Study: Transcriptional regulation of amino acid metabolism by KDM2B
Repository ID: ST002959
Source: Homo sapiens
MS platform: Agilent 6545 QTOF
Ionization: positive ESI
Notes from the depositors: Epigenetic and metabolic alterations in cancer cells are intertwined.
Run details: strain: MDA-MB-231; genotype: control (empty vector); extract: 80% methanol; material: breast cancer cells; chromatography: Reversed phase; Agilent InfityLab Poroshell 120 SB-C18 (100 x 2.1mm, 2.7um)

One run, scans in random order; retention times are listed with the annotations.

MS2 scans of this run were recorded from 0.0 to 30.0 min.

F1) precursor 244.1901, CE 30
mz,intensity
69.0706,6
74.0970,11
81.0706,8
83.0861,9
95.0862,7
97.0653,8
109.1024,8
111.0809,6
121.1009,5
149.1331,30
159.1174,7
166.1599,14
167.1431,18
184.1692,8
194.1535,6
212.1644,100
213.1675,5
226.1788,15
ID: C13H26NO3+; most likely C13H25NO3 as [M+H]+. No structure assigned. Likely class: Fatty Acyls. Retention 11.86 min.
Fragment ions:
212.1644: C12H22NO2+ loss of CH4O
184.1692: C11H22NO+ loss of C2H4O2
167.1431: C11H19O+ loss of C2H7NO2
166.1599: C11H20N+ loss of C2H6O3
159.1174: C12H15+ loss of CH11NO3
149.1331: C11H17+ loss of C2H9NO3
121.1009: C9H13+ loss of C4H13NO3
111.0809: C7H11O+ loss of C6H15NO2
109.1024: C8H13+ loss of C5H13NO3
97.0653: C6H9O+ loss of C7H17NO2
95.0862: C7H11+ loss of C6H15NO3
83.0861: C6H11+ loss of C7H15NO3
81.0706: C6H9+ loss of C7H17NO3
74.0970: C4H12N+ loss of C9H14O3
69.0706: C5H9+ loss of C8H17NO3

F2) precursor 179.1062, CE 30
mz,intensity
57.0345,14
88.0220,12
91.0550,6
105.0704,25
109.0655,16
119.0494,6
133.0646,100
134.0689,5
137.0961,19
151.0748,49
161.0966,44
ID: C11H15O2+; most likely C11H14O2 as [M+H]+. No structure assigned. Retention 11.19 min.
Fragment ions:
161.0966: C11H13O+ loss of H2O
137.0961: C9H13O+ loss of C2H2O
133.0646: C9H9O+ loss of C2H6O
119.0494: C8H7O+ loss of C3H8O
109.0655: C7H9O+ loss of C4H6O
105.0704: C8H9+ loss of C3H6O2
91.0550: C7H7+ loss of C4H8O2
57.0345: C3H5O+ loss of C8H10O

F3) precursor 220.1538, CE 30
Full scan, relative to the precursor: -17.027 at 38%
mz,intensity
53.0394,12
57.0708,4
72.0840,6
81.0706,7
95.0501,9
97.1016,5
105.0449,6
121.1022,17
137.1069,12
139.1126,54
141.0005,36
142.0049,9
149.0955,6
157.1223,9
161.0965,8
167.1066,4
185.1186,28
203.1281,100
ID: C10H22NO4+; most likely C10H18O4 as [M+NH4]+. No structure assigned. Retention 11.21 min.
Structure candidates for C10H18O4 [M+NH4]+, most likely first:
Sebacic acid, O=C(O)CCCCCCCCC(=O)O, p=0.06
not listed, p=0.94
Fragment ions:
203.1281: C10H19O4+ loss of NH3
185.1186: C10H17O3+ loss of H2O + NH3
167.1066: C10H15O2+ loss of 2 H2O + NH3
157.1223: C9H17O2+ loss of CH5NO2
139.1126: C9H15O+ loss of CH7NO3
121.1022: C9H13+ loss of CH9NO4
97.1016: C7H13+ loss of C3H9NO4
95.0501: C6H7O+ loss of C4H15NO3
81.0706: C6H9+ loss of C4H13NO4
57.0708: C4H9+ loss of C6H13NO4
53.0394: C4H5+ loss of C6H17NO4

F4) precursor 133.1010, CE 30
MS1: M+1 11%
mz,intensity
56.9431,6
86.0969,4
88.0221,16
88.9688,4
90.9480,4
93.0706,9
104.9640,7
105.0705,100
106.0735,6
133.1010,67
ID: Ion formula C10H13+; adduct and structure open. Retention 11.69 min.
Fragment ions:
133.1010: precursor
105.0705: C8H9+ loss of C2H4
93.0706: C7H9+ loss of C3H4

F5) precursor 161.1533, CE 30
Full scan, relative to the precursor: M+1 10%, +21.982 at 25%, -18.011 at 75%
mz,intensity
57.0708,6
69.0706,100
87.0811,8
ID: C9H21O2+; most likely C9H20O2 as [M+H]+. No structure assigned. Retention 11.42 min.
Fragment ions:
87.0811: C5H11O+ loss of C4H10O
69.0706: C5H9+ loss of C4H12O2
57.0708: C4H9+ loss of C5H12O2

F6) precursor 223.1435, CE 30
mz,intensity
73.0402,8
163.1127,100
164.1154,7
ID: Ion formula C12H19N2O2+; adduct and structure open. Retention 11.41 min.
Fragment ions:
163.1127: C11H15O+ loss of CH4N2O
73.0402: C2H5N2O+ loss of C10H14O

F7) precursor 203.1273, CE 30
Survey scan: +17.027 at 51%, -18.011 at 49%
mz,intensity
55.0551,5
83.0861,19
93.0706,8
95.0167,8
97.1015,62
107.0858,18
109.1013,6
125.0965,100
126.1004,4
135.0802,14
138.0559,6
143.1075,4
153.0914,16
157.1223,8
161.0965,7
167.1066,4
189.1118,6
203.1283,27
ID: Ion formula C10H19O4+; adduct and structure open. May be an in-source fragment. Retention 11.71 min.
Fragment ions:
203.1283: precursor
189.1118: C9H17O4+ loss of CH2
167.1066: C10H15O2+ loss of 2 H2O
157.1223: C9H17O2+ loss of CH2O2
153.0914: C9H13O2+ loss of CH6O2
143.1075: C8H15O2+ loss of C2H4O2
135.0802: C9H11O+ loss of CH8O3
125.0965: C8H13O+ loss of C2H6O3
109.1013: C8H13+ loss of C2H6O4
107.0858: C8H11+ loss of C2H8O4
97.1015: C7H13+ loss of C3H6O4
93.0706: C7H9+ loss of C3H10O4
83.0861: C6H11+ loss of C4H8O4
55.0551: C4H7+ loss of C6H12O4

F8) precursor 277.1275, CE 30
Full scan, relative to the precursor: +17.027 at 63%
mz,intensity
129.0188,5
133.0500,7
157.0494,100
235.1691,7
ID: Triethyl citrate, CCOC(=O)CC(O)(CC(=O)OCC)C(=O)OCC; C12H20O7, [M+H]+. No standard was run. Retention 10.79 min.
Structure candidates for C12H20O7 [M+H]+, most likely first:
Triethyl citrate, CCOC(=O)CC(O)(CC(=O)OCC)C(=O)OCC, p=0.92
not listed, p=0.08
Fragment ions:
157.0494: C7H9O4+ loss of C5H12O3
133.0500: C5H9O4+ loss of C7H12O3
129.0188: C5H5O4+ loss of C7H16O3

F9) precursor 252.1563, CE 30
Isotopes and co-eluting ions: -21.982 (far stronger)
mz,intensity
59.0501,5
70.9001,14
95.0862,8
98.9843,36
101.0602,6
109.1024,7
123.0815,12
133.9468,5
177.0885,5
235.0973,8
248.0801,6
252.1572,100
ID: Ion formula C12H23NNaO3+; adduct and structure open. This ion alone may not settle the call. Retention 11.88 min.
Fragment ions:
252.1572: precursor
177.0885: C9H14NaO2+ loss of C3H9NO
123.0815: C8H11O+ loss of C4H12NNaO2
109.1024: C8H13+ loss of C4H10NNaO3
101.0602: C5H9O2+ loss of C7H14NNaO
95.0862: C7H11+ loss of C5H12NNaO3
59.0501: C3H7O+ loss of C9H16NNaO2

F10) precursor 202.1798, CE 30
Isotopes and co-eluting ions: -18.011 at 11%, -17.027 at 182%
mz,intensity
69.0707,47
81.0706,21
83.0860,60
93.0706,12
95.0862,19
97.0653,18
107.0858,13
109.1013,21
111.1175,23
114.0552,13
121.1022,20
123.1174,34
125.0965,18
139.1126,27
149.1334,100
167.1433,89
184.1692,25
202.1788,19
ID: Ion formula C11H24NO2+; adduct and structure open. Retention 11.07 min.
Fragment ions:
202.1788: precursor
184.1692: C11H22NO+ loss of H2O
167.1433: C11H19O+ loss of H2O + NH3
149.1334: C11H17+ loss of 2 H2O + NH3
139.1126: C9H15O+ loss of C2H9NO
125.0965: C8H13O+ loss of C3H11NO
123.1174: C9H15+ loss of C2H9NO2
121.1022: C9H13+ loss of C2H11NO2
111.1175: C8H15+ loss of C3H9NO2
109.1013: C8H13+ loss of C3H11NO2
107.0858: C8H11+ loss of C3H13NO2
97.0653: C6H9O+ loss of C5H15NO
95.0862: C7H11+ loss of C4H13NO2
93.0706: C7H9+ loss of C4H15NO2
83.0860: C6H11+ loss of C5H13NO2
81.0706: C6H9+ loss of C5H15NO2
69.0707: C5H9+ loss of C6H15NO2

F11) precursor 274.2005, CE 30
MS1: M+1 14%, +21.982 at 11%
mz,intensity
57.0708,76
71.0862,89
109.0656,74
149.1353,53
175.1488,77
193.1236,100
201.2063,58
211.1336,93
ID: Ion formula C14H28NO4+; adduct and structure open. Retention 11.11 min.
Fragment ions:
211.1336: C12H19O3+ loss of C2H9NO
193.1236: C12H17O2+ loss of C2H11NO2
175.1488: C13H19+ loss of CH9NO4
109.0656: C7H9O+ loss of C7H19NO3
71.0862: C5H11+
57.0708: C4H9+

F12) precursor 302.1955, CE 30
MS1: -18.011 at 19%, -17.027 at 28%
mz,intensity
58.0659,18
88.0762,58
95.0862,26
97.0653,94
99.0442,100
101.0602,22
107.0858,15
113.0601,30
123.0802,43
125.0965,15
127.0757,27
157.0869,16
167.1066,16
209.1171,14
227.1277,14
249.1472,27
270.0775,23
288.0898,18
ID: Ion formula C15H28NO5+; adduct and structure open. Retention 10.75 min.
Fragment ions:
227.1277: C12H19O4+ loss of C3H9NO
209.1171: C12H17O3+ loss of C3H11NO2
167.1066: C10H15O2+ loss of C5H13NO3
157.0869: C8H13O3+ loss of C7H15NO2
127.0757: C7H11O2+ loss of C8H17NO3
125.0965: C8H13O+ loss of C7H15NO4
123.0802: C8H11O+ loss of C7H17NO4
113.0601: C6H9O2+ loss of C9H19NO3
107.0858: C8H11+ loss of C7H17NO5
101.0602: C5H9O2+
99.0442: C5H7O2+
97.0653: C6H9O+
95.0862: C7H11+

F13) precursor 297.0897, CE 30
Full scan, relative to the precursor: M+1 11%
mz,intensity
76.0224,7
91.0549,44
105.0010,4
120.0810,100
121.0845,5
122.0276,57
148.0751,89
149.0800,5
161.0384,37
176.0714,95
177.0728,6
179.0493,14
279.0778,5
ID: C13H17N2O4S+; most likely C13H16N2O4S as [M+H]+. No structure assigned. Retention 10.92 min.
Structure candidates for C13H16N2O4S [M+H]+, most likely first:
O=C(Cc1ccccc1)NCC(=O)NC(CS)C(=O)O (in silico), p=0.22
not listed, p=0.78
Fragment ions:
179.0493: C5H11N2O3S+ loss of C8H6O
176.0714: C10H10NO2+ loss of C3H7NO2S
122.0276: C3H8NO2S+ loss of C10H9NO2
120.0810: C8H10N+ loss of C5H7NO4S
105.0010: C3H5O2S+ loss of C10H12N2O2
91.0549: C7H7+
76.0224: C2H6NS+

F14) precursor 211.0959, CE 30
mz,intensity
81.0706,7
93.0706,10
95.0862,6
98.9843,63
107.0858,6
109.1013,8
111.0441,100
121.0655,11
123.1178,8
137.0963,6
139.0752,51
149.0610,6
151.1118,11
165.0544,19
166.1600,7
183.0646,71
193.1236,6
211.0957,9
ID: C11H15O4+; most likely C11H14O4 as [M+H]+. No structure assigned. Likely class: Benzene and substituted derivatives. Retention 11.75 min.
Fragment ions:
211.0957: precursor
165.0544: C9H9O3+ loss of C2H6O
149.0610: C9H9O2+ loss of C2H6O2
139.0752: C8H11O2+ loss of C3H4O2
137.0963: C9H13O+ loss of C2H2O3
123.1178: C9H15+ loss of C2O4
121.0655: C8H9O+ loss of C3H6O3
111.0441: C6H7O2+ loss of C5H8O2
109.1013: C8H13+ loss of C3H2O4
107.0858: C8H11+ loss of C3H4O4
95.0862: C7H11+ loss of C4H4O4
93.0706: C7H9+ loss of C4H6O4
81.0706: C6H9+ loss of C5H6O4

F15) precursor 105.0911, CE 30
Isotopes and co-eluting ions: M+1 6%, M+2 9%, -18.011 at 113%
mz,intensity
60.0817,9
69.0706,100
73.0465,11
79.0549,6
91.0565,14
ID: C5H13O2+; most likely C5H12O2 as [M+H]+. No structure assigned. Retention 11.42 min.
Structure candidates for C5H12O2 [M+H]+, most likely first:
neopentyl glycol, CC(C)(CO)CO, p=0.35
1,5-Pentanediol, OCCCCCO, p=0.06
CC(O)CC(C)O, p=0.03
3-methylbutane-1,2-diol, CC(C)C(O)CO, p=0.03
pentane-1,2-diol, CCCC(O)CO, p=0.03
not listed, p=0.50
Fragment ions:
69.0706: C5H9+ loss of 2 H2O

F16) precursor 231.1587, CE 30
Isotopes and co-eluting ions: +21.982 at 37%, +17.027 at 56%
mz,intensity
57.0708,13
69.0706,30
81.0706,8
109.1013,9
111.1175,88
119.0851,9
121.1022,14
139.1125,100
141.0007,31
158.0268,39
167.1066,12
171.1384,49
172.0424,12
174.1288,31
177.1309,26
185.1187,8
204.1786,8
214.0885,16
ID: C12H23O4+; most likely C12H22O4 as [M+H]+. No structure assigned. Likely class: Fatty Acyls. Retention 11.06 min.
Fragment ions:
185.1187: C10H17O3+ loss of C2H6O
171.1384: C10H19O2+ loss of C2H4O2
167.1066: C10H15O2+ loss of C2H8O2
139.1125: C9H15O+ loss of C3H8O3
121.1022: C9H13+ loss of C3H10O4
119.0851: C9H11+ loss of C3H12O4
111.1175: C8H15+ loss of C4H8O4
109.1013: C8H13+ loss of C4H10O4
81.0706: C6H9+ loss of C6H14O4
69.0706: C5H9+ loss of C7H14O4
57.0708: C4H9+ loss of C8H14O4

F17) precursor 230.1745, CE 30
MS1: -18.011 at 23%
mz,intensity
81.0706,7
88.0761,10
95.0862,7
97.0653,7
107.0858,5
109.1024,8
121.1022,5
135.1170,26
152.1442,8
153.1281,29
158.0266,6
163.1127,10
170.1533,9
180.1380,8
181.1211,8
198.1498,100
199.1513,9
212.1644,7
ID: C12H24NO3+; most likely C12H23NO3 as [M+H]+. No structure assigned. Likely class: Fatty Acyls. Retention 10.75 min.
Fragment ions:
212.1644: C12H22NO2+ loss of H2O
198.1498: C11H20NO2+ loss of CH4O
180.1380: C11H18NO+ loss of CH6O2
163.1127: C11H15O+ loss of CH9NO2
153.1281: C10H17O+ loss of C2H7NO2
152.1442: C10H18N+ loss of C2H6O3
135.1170: C10H15+ loss of C2H9NO3
121.1022: C9H13+ loss of C3H11NO3
109.1024: C8H13+ loss of C4H11NO3
107.0858: C8H11+ loss of C4H13NO3
97.0653: C6H9O+ loss of C6H15NO2
95.0862: C7H11+ loss of C5H13NO3
88.0761: C4H10NO+ loss of C8H14O2
81.0706: C6H9+ loss of C6H15NO3

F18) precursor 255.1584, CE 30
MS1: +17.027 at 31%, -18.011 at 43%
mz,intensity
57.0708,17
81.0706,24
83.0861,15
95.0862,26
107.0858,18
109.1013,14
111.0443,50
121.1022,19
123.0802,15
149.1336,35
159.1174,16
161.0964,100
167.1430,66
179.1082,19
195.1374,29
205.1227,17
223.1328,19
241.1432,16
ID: Ion formula C14H23O4+; adduct and structure open. Retention 11.34 min.
Fragment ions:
223.1328: C13H19O3+ loss of CH4O
205.1227: C13H17O2+ loss of CH6O2
179.1082: C11H15O2+ loss of C3H8O2
167.1430: C11H19O+ loss of C3H4O3
161.0964: C11H13O+ loss of C3H10O3
159.1174: C12H15+ loss of C2H8O4
149.1336: C11H17+ loss of C3H6O4
123.0802: C8H11O+ loss of C6H12O3
121.1022: C9H13+ loss of C5H10O4
111.0443: C6H7O2+ loss of C8H16O2
109.1013: C8H13+ loss of C6H10O4
107.0858: C8H11+ loss of C6H12O4
95.0862: C7H11+ loss of C7H12O4
83.0861: C6H11+ loss of C8H12O4
81.0706: C6H9+ loss of C8H14O4
57.0708: C4H9+ loss of C10H14O4

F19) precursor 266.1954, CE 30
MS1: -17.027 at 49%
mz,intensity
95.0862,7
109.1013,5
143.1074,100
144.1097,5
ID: C12H28NO5+; most likely C12H24O5 as [M+NH4]+. No structure assigned. Retention 11.82 min.
Structure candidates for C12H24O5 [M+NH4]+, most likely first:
2-[2-(2-hydroxyethoxy)ethoxy]ethyl hexanoate, CCCCCC(=O)OCCOCCOCCO, p=0.45
not listed, p=0.55
Fragment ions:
143.1074: C8H15O2+ loss of C4H13NO3
109.1013: C8H13+ loss of C4H15NO5
95.0862: C7H11+ loss of C5H17NO5

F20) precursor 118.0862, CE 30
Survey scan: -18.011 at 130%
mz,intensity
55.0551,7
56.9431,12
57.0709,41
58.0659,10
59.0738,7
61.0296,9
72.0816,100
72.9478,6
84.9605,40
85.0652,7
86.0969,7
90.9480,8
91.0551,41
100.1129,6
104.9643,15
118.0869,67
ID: Ion formula C5H12NO2+; adduct and structure open. Retention 11.24 min.
Fragment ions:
118.0869: precursor
72.0816: C4H10N+ loss of CH2O2
58.0659: C3H8N+ loss of C2H4O2
57.0709: C4H9+ loss of CH3NO2
55.0551: C4H7+ loss of CH5NO2
